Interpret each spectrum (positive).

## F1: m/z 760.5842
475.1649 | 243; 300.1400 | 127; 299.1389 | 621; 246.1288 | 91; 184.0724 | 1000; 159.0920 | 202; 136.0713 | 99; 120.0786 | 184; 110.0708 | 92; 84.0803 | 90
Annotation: Fragments are those of a phosphatidylcholine. Mass fits PC 34:1, C42H82NO8P, as [M+H]+. Sum composition; the individual chains are not resolved. RT = 341 s.
Fragment ions: 299.1389 = C15H24O4P+; 84.0803 = C5H10N+

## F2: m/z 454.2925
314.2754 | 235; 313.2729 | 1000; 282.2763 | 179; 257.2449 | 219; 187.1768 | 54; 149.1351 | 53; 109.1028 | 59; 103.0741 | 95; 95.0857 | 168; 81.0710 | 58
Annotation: Lipid: LPE 16:0 (C21H44NO7P, [M+H]+). RT = 389 s.
Fragment ions: 313.2729 = C19H37O3+; 103.0741 = C5H11O2+; 95.0857 = C7H11+

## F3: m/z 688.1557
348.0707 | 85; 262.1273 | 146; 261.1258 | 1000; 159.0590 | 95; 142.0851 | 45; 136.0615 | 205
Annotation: C21H35N7O13P2S, seen as [M+H]+; assigned to 3'-Dephosphocoenzyme A, CC(C)(COP(=O)(O)OP(=O)(O)OCC1OC(n2cnc3c(N)ncnc32)C(O)C1O)C(O)C(=O)NCCC(=O)NCCS. Likely class: Purine nucleotides. RT = 143 s.
Candidates for C21H35N7O13P2S [M+H]+, with the chance of each: 0.95 3'-Dephosphocoenzyme A, CC(C)(COP(=O)(O)OP(=O)(O)OCC1OC(n2cnc3c(N)ncnc32)C(O)C1O)C(O)C(=O)NCCC(=O)NCCS; 0.05 something else
Fragment ions: 159.0590 = C6H11N2OS+; 136.0615 = C5H6N5+ protonated adenine

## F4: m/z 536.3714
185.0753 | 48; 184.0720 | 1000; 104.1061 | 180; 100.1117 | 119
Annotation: [M+H]+ of LPC 19:1, C27H54NO7P (rule-based lipid annotation). RT = 428 s.
Fragment ions: 104.1061 = C5H14NO+; 100.1117 = C6H14N+

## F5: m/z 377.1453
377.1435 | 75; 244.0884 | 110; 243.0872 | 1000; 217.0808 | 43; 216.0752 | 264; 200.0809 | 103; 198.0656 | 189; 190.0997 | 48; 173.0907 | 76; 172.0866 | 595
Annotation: Tentative: Riboflavin (C17H20N4O6, [M+H]+), Cc1cc2nc3c(=O)[nH]c(=O)nc-3n(CC(O)C(O)C(O)CO)c2cc1C, or a close isomer. Belongs to Pteridines and derivatives. RT = 191 s.
Fragment ions: 377.1435 = precursor; 243.0872 = C12H11N4O2+; 216.0752 = C11H10N3O2+; 200.0809 = C11H10N3O+; 198.0656 = C11H8N3O+; 172.0866 = C10H10N3+

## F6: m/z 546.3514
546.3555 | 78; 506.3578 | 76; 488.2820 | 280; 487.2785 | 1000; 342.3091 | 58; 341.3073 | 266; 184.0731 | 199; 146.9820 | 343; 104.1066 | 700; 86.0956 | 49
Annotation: Composition C26H54NNaO7P+; not identified further. Likely class: Glycerophospholipids. RT = 442 s.
Fragment ions: 546.3555 = precursor; 487.2785 = C23H45NaO7P+ loss of C3H9N; 341.3073 = C24H39N+•; 146.9820 = C2H5NaO4P+; 104.1066 = C5H14NO+; 86.0956 = C5H12N+

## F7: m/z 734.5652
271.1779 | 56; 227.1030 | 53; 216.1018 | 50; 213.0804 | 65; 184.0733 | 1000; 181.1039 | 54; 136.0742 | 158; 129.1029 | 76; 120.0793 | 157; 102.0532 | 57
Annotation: phosphatidylcholine; PC 32:0; C40H80NO8P; [M+H]+. RT = 332 s.
Fragment ions: 227.1030 = C8H20O5P+; 216.1018 = C13H14NO2+; 136.0742 = C8H10NO+

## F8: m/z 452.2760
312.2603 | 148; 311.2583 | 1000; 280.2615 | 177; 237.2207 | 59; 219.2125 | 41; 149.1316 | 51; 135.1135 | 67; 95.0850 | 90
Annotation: LPE 16:1, C21H42NO7P, [M+H]+; lysophosphatidylethanolamine by its class-specific fragments. RT = 370 s.
Fragment ions: 280.2615 = C18H34NO+; 237.2207 = C16H29O+; 149.1316 = C11H17+; 95.0850 = C7H11+

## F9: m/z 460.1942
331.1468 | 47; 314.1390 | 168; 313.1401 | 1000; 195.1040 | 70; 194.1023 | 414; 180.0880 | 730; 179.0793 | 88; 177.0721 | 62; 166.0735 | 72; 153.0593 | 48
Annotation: C20H25N7O6, seen as [M+H]+; assigned to 5-methyltetrahydrofolic acid, CN1c2c(nc(N)[nH]c2=O)NCC1CNc1ccc(C(=O)NC(CCC(=O)O)C(=O)O)cc1. Likely class: Pteridines and derivatives. RT = 153 s.
Candidates for C20H25N7O6 [M+H]+, with the chance of each: 0.92 5-methyltetrahydrofolic acid, CN1c2c(nc(N)[nH]c2=O)NCC1CNc1ccc(C(=O)NC(CCC(=O)O)C(=O)O)cc1; 0.08 something else
Fragment ions: 314.1390 = C19H16N5+; 313.1401 = C15H17N6O2+ (piece *C(=O)c1ccc(NCC2CNc3nc(N)[nH]c(=O)c3N2C)cc1); 180.0880 = C7H10N5O+ (piece *C1CNc2nc(N)[nH]c(=O)c2N1C)

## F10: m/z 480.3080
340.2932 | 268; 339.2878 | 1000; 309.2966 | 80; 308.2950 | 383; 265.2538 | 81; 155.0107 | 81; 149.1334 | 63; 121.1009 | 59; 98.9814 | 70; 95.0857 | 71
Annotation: Lipid: LPE 18:1 (C23H46NO7P, [M+H]+). The chain is known only by its carbons and double bonds. RT = 405 s.
Fragment ions: 339.2878 = C21H39O3+; 155.0107 = C3H8O5P+; 121.1009 = C9H13+; 95.0857 = C7H11+

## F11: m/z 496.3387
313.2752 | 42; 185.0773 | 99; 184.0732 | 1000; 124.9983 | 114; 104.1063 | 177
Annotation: LPC 16:0, C24H50NO7P, [M+H]+; lysophosphatidylcholine by its class-specific fragments. RT = 426 s.
Fragment ions: 104.1063 = C5H14NO+

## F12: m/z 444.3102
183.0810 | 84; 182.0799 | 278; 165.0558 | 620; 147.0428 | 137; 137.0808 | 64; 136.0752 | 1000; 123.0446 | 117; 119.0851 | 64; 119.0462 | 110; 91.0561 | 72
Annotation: C27H41NO4, seen as [M+H]+: FA 18:2 amide of tyrosine. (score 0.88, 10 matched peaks). RT = 450 s.
Fragment ions: 182.0799 = C9H12NO3+; 165.0558 = C12H7N+•; 147.0428 = C9H7O2+; 136.0752 = C8H10NO+; 123.0446 = C7H7O2+; 119.0851 = C9H11+

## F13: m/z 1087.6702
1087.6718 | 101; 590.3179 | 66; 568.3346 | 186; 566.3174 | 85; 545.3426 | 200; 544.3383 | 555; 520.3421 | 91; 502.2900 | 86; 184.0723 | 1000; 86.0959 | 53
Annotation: Composition C56H101N2O14P2+; not identified further. Likely class: Glycerophospholipids. RT = 384 s.
Fragment ions: 1087.6718 = precursor; 502.2900 = C25H45NO7P+; 86.0959 = C5H12N+

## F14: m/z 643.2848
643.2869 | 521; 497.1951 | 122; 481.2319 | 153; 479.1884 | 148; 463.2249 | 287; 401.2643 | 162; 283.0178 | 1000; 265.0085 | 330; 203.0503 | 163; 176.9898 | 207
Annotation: C32H41F2N6O4S+ fits the precursor and fragments; [M+H]+ of C32H40F2N6O4S. Structure not assigned. RT = 379 s

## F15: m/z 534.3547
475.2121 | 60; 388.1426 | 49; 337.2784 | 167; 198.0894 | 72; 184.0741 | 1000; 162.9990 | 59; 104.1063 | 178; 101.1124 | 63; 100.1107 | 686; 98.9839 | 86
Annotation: Lipid: LPC 19:2 (C27H52NO7P, [M+H]+). Double-bond position and branching are not determined. RT = 403 s.
Fragment ions: 162.9990 = CH8O7P+; 104.1063 = C5H14NO+; 100.1107 = C6H14N+; 98.9839 = H4O4P+

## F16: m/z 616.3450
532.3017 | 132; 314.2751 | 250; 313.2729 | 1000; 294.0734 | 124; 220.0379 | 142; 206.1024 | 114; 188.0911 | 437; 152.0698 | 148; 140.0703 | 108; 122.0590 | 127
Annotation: Ion C27H55NO12P+, likely [M+H]+ of C27H54NO12P; structure open. Likely class: Glycerophospholipids. RT = 385 s.
Candidates for C27H54NO12P [M+H]+, with the chance of each: 0.41 CCCCCCCCCCCCCCCC(=O)OCC(O)COP(=O)(O)OCCNCC1(O)OCC(O)C(O)C1O; 0.13 CCCCCCCCCCCCCCCC(=O)OC(CO)COP(=O)(O)OCCNCC1(O)OCC(O)C(O)C1O; 0.46 something else
Fragment ions: 532.3017 = C26H47NO8P+ loss of CH8O4; 313.2729 = C19H37O3+; 294.0734 = C10H17NO7P+; 206.1024 = C8H16NO5+; 188.0911 = C8H14NO4+; 152.0698 = C8H10NO2+; 140.0703 = C7H10NO2+; 122.0590 = C7H8NO+

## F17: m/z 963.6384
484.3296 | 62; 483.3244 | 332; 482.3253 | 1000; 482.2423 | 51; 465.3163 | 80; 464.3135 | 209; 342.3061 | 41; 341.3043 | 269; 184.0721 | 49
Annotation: Composition C46H97N2O14P2+; not identified further. Likely class: Glycerophospholipids. RT = 433 s.
Fragment ions: 482.3253 = C30H44NO4+; 341.3043 = C21H41O3+

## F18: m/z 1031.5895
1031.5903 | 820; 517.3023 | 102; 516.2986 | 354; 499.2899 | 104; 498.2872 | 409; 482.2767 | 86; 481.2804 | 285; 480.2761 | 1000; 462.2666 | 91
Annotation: Composition C52H91N2O14S2+; not identified further. Likely class: Steroids and steroid derivatives. RT = 259 s.
Fragment ions: 1031.5903 = precursor; 482.2767 = C22H44NO8S+; 480.2761 = C26H42NO5S+

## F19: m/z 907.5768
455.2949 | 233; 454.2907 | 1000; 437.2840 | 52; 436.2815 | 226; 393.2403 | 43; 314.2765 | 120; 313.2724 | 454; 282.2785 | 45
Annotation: Composition C42H89N2O14P2+; not identified further. Likely class: Glycerophospholipids. RT = 395 s.
Fragment ions: 454.2907 = C21H45NO7P+; 313.2724 = C19H37O3+; 282.2785 = C18H36NO+

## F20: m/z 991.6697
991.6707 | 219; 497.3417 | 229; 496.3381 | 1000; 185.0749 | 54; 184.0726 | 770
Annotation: Composition C48H101N2O14P2+; not identified further. Likely class: Glycerophospholipids. RT = 394 s.
Fragment ions: 991.6707 = precursor; 496.3381 = C24H51NO7P+

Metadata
Organism: Mus musculus
Mass spectrometer: maXis
Treatment: antibiotics and bile acid gavage
Material: liver
Dataset: Antibiotic Mice Liver data
Repository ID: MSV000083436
